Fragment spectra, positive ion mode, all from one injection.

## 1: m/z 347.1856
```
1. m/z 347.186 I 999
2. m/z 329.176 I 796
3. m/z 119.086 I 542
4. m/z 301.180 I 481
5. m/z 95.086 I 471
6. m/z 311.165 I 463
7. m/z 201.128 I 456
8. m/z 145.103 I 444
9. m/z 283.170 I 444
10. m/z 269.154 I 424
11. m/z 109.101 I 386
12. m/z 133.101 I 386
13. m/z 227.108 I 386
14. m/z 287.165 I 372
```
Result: Fragments: 329.176 C20H25O4+, 311.165 C20H23O3+, 301.180 C19H25O3+, 201.128 C14H17O+, 119.086 C9H11+, 95.086 C7H11+. The ion is C20H27O5+. RT 6.8 min.

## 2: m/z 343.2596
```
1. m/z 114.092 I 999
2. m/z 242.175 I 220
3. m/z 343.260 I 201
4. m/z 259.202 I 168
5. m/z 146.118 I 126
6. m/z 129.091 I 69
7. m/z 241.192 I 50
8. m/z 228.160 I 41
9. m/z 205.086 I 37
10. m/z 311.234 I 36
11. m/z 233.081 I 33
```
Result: Peaks explained: 259.202 C13H27N2O3+, 242.175 C13H24NO3+, 146.118 C7H16NO2+, 114.092 C6H12NO+. C18H35N2O4+; most likely C18H34N2O4 as [M+H]+. No structure assigned. RT 6.8 min.

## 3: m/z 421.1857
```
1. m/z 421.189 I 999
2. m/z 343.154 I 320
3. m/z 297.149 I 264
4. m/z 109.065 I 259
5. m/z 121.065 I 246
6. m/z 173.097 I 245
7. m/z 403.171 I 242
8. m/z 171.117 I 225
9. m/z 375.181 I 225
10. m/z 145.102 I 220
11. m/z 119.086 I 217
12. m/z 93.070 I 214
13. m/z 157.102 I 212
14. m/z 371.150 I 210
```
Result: Unassigned. RT 6.9 min.

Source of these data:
Source given for the study: environmental samples
MS platform: Q Exactive
Study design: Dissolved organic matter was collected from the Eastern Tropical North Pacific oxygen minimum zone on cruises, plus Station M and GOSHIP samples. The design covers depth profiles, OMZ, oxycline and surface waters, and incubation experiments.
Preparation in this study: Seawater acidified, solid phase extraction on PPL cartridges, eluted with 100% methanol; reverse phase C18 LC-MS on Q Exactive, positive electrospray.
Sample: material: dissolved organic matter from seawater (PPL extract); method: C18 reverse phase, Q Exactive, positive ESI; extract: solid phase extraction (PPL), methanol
Data set: Lab ETNP 2017 and 2018
